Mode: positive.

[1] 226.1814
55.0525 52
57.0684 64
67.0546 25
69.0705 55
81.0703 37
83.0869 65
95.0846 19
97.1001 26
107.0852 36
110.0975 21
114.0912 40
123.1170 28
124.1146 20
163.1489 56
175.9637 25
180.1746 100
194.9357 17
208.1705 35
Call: The ion is C13H24NO2+. Estimated probability 1.00. RT 13.2 min.
Peak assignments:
  67.0546 = C5H7+
  69.0705 = C5H9+
  81.0703 = C6H9+
  83.0869 = C6H11+
  107.0852 = C8H11+
  110.0975 = C7H12N+
  114.0912 = C6H12NO+
  123.1170 = C9H15+
  163.1489 = C12H19+ (CH5NO2 lost)
  180.1746 = C12H22N+ (CH2O2 lost)
  208.1705 = C13H22NO+ (H2O lost)

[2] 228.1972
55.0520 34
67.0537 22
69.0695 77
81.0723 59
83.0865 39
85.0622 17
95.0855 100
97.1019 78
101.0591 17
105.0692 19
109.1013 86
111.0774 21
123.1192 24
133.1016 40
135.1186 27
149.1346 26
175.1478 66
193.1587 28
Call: The ion is C13H26NO2+. Estimated probability 1.00. RT 13.3 min.
Peak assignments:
  67.0537 = C5H7+
  69.0695 = C5H9+
  83.0865 = C6H11+
  95.0855 = C7H11+
  97.1019 = C7H13+
  101.0591 = C5H9O2+
  105.0692 = C8H9+
  109.1013 = C8H13+
  133.1016 = C10H13+ (C3H13NO2 lost)
  175.1478 = C13H19+ (2 H2O + NH3 lost)
  193.1587 = C13H21O+ (H2O + NH3 lost)

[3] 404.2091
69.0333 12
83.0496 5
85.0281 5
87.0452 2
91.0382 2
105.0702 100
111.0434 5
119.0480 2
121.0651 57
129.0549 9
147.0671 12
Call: Ion C22H30NO6+, likely [M+NH4]+ of C22H26O6; structure open. Estimated probability 0.98. RT 13.3 min.
Peak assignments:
  69.0333 = C4H5O+
  83.0496 = C5H7O+
  85.0281 = C4H5O2+
  105.0702 = C8H9+
  111.0434 = C6H7O2+
  121.0651 = C8H9O+
  129.0549 = C6H9O3+
Candidates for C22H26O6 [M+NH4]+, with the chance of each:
  Cc1ccc(C2OC3COC(c4ccc(C)cc4)OC3C(C(O)CO)O2)cc1: 0.38
  Cc1ccc(C2OCC(C(O)C(O)C3COC(c4ccc(C)cc4)O3)O2)cc1: 0.09
  Cc1ccccc1C1OC2COC(c3ccccc3C)OC2C(C(O)CO)O1: 0.04
  Cc1ccc(C2OCC(C3OC(c4ccc(C)cc4)OC3C(O)CO)O2)cc1: 0.03
  other: 0.46

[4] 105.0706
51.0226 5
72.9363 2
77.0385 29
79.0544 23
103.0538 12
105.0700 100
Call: The ion is C8H9+. Estimated probability 1.00. RT 13.4 min.
Peak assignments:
  51.0226 = C4H3+ (C4H6 lost)
  77.0385 = C6H5+ (C2H4 lost)
  79.0544 = C6H7+ (C2H2 lost)
  105.0700 = C8H9+ (precursor)

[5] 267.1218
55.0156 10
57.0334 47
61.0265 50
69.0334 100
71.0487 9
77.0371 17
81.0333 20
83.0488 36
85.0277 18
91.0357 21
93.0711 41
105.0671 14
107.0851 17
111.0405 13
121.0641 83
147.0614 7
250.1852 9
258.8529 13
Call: The ion is C14H19O5+. Estimated probability 1.00. RT 13.4 min.
Peak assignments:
  57.0334 = C3H5O+
  69.0334 = C4H5O+
  71.0487 = C4H7O+
  81.0333 = C5H5O+
  83.0488 = C5H7O+
  85.0277 = C4H5O2+
  93.0711 = C7H9+
  107.0851 = C8H11+
  121.0641 = C8H9O+
Candidates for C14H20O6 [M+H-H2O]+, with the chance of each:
  Cc1ccc(C2OC(CO)C(O)C(C(O)CO)O2)cc1: 0.06
  Cc1ccc(C2OCC(O)C(C(O)C(O)CO)O2)cc1: 0.06
  other: 0.88

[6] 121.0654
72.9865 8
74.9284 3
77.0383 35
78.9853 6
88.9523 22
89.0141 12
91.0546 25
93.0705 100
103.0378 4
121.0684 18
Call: The ion is C8H9O+. Likely class: Benzene and substituted derivatives. Estimated probability 1.00. RT 13.4 min.
Peak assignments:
  77.0383 = C6H5+ (C2H4O lost)
  91.0546 = C7H7+ (CH2O lost)
  93.0705 = C7H9+ (CO lost)

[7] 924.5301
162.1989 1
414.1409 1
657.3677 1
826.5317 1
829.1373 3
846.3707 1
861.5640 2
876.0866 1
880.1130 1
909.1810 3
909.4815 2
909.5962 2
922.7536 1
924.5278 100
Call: Not annotated. RT 13.5 min.

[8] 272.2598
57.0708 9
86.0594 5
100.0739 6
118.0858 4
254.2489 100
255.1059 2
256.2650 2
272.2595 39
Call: Ion C16H34NO2+, likely [M+H]+ of C16H33NO2; structure open. Estimated probability 0.79. RT 13.8 min.
Peak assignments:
  57.0708 = C4H9+
  86.0594 = C4H8NO+
  254.2489 = C16H32NO+ (H2O lost)
  272.2595 = C16H34NO2+ (precursor)
Candidates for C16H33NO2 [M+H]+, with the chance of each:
  CCCCCCCCCCCCN1CCOC(O)C1 (in silico): 0.11
  other: 0.89

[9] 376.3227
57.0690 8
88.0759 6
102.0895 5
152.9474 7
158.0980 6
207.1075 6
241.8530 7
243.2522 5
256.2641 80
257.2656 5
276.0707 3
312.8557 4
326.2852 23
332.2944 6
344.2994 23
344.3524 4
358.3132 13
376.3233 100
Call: The ion is C24H42NO2+. Estimated probability 0.95. RT 13.8 min.
Peak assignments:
  57.0690 = C4H9+
  88.0759 = C4H10NO+
  158.0980 = C11H12N+
  256.2641 = C16H34NO+
  326.2852 = C23H36N+ (CH6O2 lost)
  332.2944 = C22H38NO+ (C2H4O lost)
  358.3132 = C24H40NO+ (H2O lost)
  376.3233 = C24H42NO2+ (precursor)
Candidates, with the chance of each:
  methyl 4-(hexadecylamino)benzoate, CCCCCCCCCCCCCCCCNc1ccc(C(=O)OC)cc1 as [M+H]+: 0.14
  1-Phenyloctadecane-1,3-dione, CCCCCCCCCCCCCCCC(=O)CC(=O)c1ccccc1 as [M+NH4]+: 0.07
  N-[(1R)-2-hydroxy-1-phenylethyl]hexadecanamide, CCCCCCCCCCCCCCCC(=O)NC(CO)c1ccccc1 as [M+H]+: 0.05
  other: 0.74

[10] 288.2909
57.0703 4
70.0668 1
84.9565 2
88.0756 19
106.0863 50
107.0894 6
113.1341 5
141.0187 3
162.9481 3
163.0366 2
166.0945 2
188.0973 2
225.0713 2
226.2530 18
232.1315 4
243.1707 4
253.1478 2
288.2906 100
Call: The ion is C17H38NO2+. Estimated probability 0.99. RT 13.9 min.
Peak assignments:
  57.0703 = C4H9+
  88.0756 = C4H10NO+
  106.0863 = C4H12NO2+
  226.2530 = C15H32N+ (C2H6O2 lost)
  288.2906 = C17H38NO2+ (precursor)
Candidates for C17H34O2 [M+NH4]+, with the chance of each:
  Methyl hexadecanoate, CCCCCCCCCCCCCCCC(=O)OC: 0.26
  FA 17:0, CCCCCCCCCCCCCCCCC(=O)O: 0.15
  1-hydroxyheptadecan-3-one, CCCCCCCCCCCCCCC(=O)CCO: 0.04
  other: 0.55

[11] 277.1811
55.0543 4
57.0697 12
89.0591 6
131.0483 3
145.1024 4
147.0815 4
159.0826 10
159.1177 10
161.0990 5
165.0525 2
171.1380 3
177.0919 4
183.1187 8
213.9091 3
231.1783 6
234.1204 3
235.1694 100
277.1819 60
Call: The ion is C17H25O3+. Estimated probability 0.99. RT 13.9 min.
Peak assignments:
  55.0543 = C4H7+
  57.0697 = C4H9+
  159.1177 = C12H15+
  177.0919 = C11H13O2+
  183.1187 = C14H15+ (C3H10O3 lost)
  235.1694 = C15H23O2+ (C2H2O lost)
  277.1819 = C17H25O3+ (precursor)

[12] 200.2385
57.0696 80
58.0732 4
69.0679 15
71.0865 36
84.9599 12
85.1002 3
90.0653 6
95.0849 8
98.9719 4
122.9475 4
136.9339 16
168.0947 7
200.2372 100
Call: The ion is C13H30N+. Likely class: Organonitrogen compounds. Estimated probability 1.00. RT 14.0 min.
Peak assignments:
  57.0696 = C4H9+
  71.0865 = C5H11+
  200.2372 = C13H30N+ (precursor)

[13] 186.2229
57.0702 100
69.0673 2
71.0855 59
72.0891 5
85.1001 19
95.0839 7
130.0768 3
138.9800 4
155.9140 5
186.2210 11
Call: The ion is C12H28N+. Likely class: Organonitrogen compounds. Estimated probability 1.00. RT 14.0 min.
Peak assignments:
  57.0702 = C4H9+
  71.0855 = C5H11+
  186.2210 = C12H28N+ (precursor)

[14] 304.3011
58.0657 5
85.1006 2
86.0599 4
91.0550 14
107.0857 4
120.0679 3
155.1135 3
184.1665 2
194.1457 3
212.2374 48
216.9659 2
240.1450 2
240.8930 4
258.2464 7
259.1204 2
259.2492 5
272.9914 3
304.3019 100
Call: The ion is C21H38N+. Likely class: Benzene and substituted derivatives. Estimated probability 1.00. RT 14.4 min.
Peak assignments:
  58.0657 = C3H8N+
  85.1006 = C6H13+
  91.0550 = C7H7+
  107.0857 = C8H11+
  212.2374 = C14H30N+ (C7H8 lost)
  304.3019 = C21H38N+ (precursor)

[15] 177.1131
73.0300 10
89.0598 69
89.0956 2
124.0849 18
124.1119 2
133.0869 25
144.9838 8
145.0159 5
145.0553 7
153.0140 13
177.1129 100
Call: The ion is C8H17O4+. Estimated probability 0.97. RT 15.0 min.
Peak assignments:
  89.0598 = C4H9O2+ (C4H8O2 lost)
  133.0869 = C6H13O3+ (C2H4O lost)
  177.1129 = C8H17O4+ (precursor)

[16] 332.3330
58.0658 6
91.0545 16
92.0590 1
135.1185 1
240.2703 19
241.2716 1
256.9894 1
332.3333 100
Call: [M]+ of C23H42N: Benzyl-dimethyl-tetradecylammonium, CCCCCCCCCCCCCC[N+](C)(C)Cc1ccccc1, or an isomer much like it. Likely class: Benzene and substituted derivatives. Estimated probability 0.97. RT 15.3 min.
Peak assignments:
  58.0658 = C3H8N+
  91.0545 = C7H7+
  240.2703 = C16H34N+ (C7H8 lost)
  332.3333 = C23H42N+ (precursor)
Candidates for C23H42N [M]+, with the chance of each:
  Benzyl-dimethyl-tetradecylammonium, CCCCCCCCCCCCCC[N+](C)(C)Cc1ccccc1: 0.97
  other: 0.03

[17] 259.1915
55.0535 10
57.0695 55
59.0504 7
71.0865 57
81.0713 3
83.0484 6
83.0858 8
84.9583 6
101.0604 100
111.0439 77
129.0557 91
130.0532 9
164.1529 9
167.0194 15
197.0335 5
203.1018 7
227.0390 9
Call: Ion C14H27O4+, likely [M+H]+ of C14H26O4; structure open. Likely class: Fatty Acyls. Estimated probability 0.96. RT 15.6 min.
Peak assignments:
  55.0535 = C4H7+
  57.0695 = C4H9+
  59.0504 = C3H7O+
  71.0865 = C5H11+
  83.0484 = C5H7O+
  83.0858 = C6H11+
  101.0604 = C5H9O2+
  111.0439 = C6H7O2+
  129.0557 = C6H9O3+
Candidates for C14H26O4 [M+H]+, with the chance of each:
  Mono(2-ethylhexyl) adipate, CCCCC(CC)COC(=O)CCCCC(=O)O: 0.20
  Diisobutyl adipate, CC(C)COC(=O)CCCCC(=O)OCC(C)C: 0.07
  other: 0.73

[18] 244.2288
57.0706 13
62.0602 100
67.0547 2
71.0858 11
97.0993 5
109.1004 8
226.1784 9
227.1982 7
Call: C14H29NO2, seen as [M+H]+. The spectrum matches N-lauroylethanolamine, CCCCCCCCCCCC(=O)NCCO (MSI level 2). Chain, branch and double-bond positions are not determined. Belongs to Organic nitrogen compounds > Organonitrogen compounds. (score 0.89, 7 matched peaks). RT 15.8 min.
Peak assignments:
  57.0706 = C4H9+
  62.0602 = C2H8NO+
  67.0547 = C5H7+
  71.0858 = C5H11+

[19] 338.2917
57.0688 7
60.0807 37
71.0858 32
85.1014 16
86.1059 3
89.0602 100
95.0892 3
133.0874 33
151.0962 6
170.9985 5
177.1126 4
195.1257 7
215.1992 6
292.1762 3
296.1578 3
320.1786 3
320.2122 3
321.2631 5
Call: The ion is C17H40NO5+. Likely class: Organooxygen compounds. Estimated probability 0.98. RT 15.9 min.
Peak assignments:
  71.0858 = C5H11+
  85.1014 = C6H13+
  151.0962 = C6H15O4+
  321.2631 = C17H37O5+ (NH3 lost)

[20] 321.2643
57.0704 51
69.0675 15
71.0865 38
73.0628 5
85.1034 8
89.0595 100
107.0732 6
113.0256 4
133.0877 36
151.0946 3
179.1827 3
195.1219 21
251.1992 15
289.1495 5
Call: The ion is C17H37O5+. This ion alone may not settle the call. Estimated probability 0.95. RT 15.9 min.
Peak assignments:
  57.0704 = C4H9+
  71.0865 = C5H11+
  195.1219 = C8H19O5+

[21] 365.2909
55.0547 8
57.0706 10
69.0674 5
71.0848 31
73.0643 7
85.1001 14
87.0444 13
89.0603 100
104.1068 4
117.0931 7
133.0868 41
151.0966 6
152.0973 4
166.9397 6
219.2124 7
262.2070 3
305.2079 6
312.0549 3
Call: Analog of Laureth-5 (CCCCCCCCCCCCOCCOCCOCCOCCOCCO); mass difference -42.0470, -C3H6. Likely C19H40O6, observed as [M+H]+. The link is tentative. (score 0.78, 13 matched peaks). RT 16.0 min.
Peak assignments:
  55.0547 = C4H7+
  57.0706 = C4H9+
  71.0848 = C5H11+
  73.0643 = C4H9O+
  87.0444 = C4H7O2+
  89.0603 = C4H9O2+
  133.0868 = C6H13O3+
  151.0966 = C6H15O4+

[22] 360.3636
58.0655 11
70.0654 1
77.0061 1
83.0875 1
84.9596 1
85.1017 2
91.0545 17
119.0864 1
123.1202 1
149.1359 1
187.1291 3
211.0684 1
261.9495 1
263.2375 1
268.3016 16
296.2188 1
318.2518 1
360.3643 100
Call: [M]+ of C25H46N: Cetalkonium, CCCCCCCCCCCCCCCC[N+](C)(C)Cc1ccccc1, or an isomer much like it. Likely class: Benzene and substituted derivatives. Estimated probability 0.94. RT 16.1 min.
Peak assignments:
  58.0655 = C3H8N+
  85.1017 = C6H13+
  91.0545 = C7H7+
  268.3016 = C18H38N+ (C7H8 lost)
  360.3643 = C25H46N+ (precursor)
Candidates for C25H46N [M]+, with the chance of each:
  Cetalkonium, CCCCCCCCCCCCCCCC[N+](C)(C)Cc1ccccc1: 0.94
  other: 0.06

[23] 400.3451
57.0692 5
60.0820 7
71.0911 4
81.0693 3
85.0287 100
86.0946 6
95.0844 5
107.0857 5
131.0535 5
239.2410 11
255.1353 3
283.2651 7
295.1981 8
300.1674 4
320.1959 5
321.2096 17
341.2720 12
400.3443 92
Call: CAR 16:0, C23H45NO4, [M+H]+; acylcarnitine by its class-specific fragments. RT 16.1 min.
Peak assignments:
  57.0692 = C4H9+
  60.0820 = C3H10N+
  85.0287 = C4H5O2+
  107.0857 = C8H11+
  283.2651 = C18H35O2+
  341.2720 = C20H37O4+ (C3H9N lost)
  400.3443 = C23H46NO4+ (precursor)

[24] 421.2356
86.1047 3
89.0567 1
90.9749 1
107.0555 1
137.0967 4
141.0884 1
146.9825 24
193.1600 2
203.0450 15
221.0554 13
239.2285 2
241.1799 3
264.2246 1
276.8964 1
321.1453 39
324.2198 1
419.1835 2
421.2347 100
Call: Ion C18H39NaO7P+, likely [M+Na]+ of C18H39O7P; structure open. Likely class: Organic phosphoric acids and derivatives. Estimated probability 0.98. RT 16.1 min.
Peak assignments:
  137.0967 = C9H13O+
  146.9825 = C2H5NaO4P+
  193.1600 = C13H21O+
  203.0450 = C6H13NaO4P+
  221.0554 = C6H15NaO5P+
  321.1453 = C12H27NaO6P+
  421.2347 = C18H39NaO7P+ (precursor)
Candidates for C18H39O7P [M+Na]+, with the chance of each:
  Tri(butoxyethyl)phosphate, CCCCOCCOP(=O)(OCCOCCCC)OCCOCCCC: 0.17
  other: 0.83

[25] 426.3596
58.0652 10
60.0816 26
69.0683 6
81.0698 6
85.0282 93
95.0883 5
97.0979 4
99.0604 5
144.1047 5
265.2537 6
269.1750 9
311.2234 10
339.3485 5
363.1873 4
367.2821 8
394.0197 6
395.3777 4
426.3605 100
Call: Fragments are those of a acylcarnitine. Mass fits CAR 18:1, C25H47NO4, as [M+H]+. RT 16.2 min.
Peak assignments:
  58.0652 = C3H8N+
  60.0816 = C3H10N+
  81.0698 = C6H9+
  85.0282 = C4H5O2+
  265.2537 = C18H33O+
  269.1750 = C15H25O4+
  311.2234 = C18H31O4+
  426.3605 = C25H48NO4+ (precursor)

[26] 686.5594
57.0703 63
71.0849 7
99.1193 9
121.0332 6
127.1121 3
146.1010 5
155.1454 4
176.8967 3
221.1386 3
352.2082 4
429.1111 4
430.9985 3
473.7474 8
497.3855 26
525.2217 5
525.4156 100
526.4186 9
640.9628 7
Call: Ion C39H76NO8+, likely [M+NH4]+ of C39H72O8; structure open. Estimated probability 0.96. RT 16.4 min.
Peak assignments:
  57.0703 = C4H9+
  71.0849 = C5H11+
  497.3855 = C29H53O6+
  525.4156 = C31H57O6+
Candidates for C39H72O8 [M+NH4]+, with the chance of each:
  CCCCCCCCCC(=O)OCC(COC(=O)C(CC)CCCC)(COC(=O)C(CC)CCCC)COC(=O)C(CC)CCCC (in silico): 0.13
  other: 0.87

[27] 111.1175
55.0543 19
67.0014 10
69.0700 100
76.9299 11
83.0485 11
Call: The ion is C8H15+. Estimated probability 1.00. RT 16.4 min.
Peak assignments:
  55.0543 = C4H7+ (C4H8 lost)
  69.0700 = C5H9+ (C3H6 lost)

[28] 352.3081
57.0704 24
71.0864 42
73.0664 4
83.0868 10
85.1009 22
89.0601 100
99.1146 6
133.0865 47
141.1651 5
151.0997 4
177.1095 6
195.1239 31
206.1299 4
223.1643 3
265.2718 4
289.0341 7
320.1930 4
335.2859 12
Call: Ion C18H42NO5+, likely [M+NH4]+ of C18H38O5; structure open. Likely class: Organooxygen compounds. Estimated probability 0.94. RT 16.5 min.
Peak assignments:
  57.0704 = C4H9+
  71.0864 = C5H11+
  83.0868 = C6H11+
  85.1009 = C6H13+
  141.1651 = C10H21+
  195.1239 = C8H19O5+
Candidates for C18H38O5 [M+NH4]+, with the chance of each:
  2-[2-[2-(2-decoxyethoxy)ethoxy]ethoxy]ethanol, CCCCCCCCCCOCCOCCOCCOCCO: 0.37
  2-[2-[2-[2-(8-methylnonoxy)ethoxy]ethoxy]ethoxy]ethanol, CC(C)CCCCCCCOCCOCCOCCOCCO: 0.05
  other: 0.58

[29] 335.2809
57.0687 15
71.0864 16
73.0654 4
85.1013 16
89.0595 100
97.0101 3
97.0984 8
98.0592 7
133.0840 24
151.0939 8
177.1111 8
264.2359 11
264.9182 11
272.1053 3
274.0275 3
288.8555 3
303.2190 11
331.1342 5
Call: The ion is C18H39O5+. This ion alone may not settle the call. Estimated probability 0.97. RT 16.5 min.
Peak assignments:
  71.0864 = C5H11+
  85.1013 = C6H13+

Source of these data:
Organism or sample type: Mus musculus
Mass spectrometer: 6545 Q-TOF LC/MS
Latitude and longitude as deposited: 40.00 N, 83.02 W
Health: ARDS (acute respiratory distress syndrome)
Treatment: sham
Material: bronchoalveolar lavage fluid
Extract: chloroform-methanol-water (1:3:1)
Study: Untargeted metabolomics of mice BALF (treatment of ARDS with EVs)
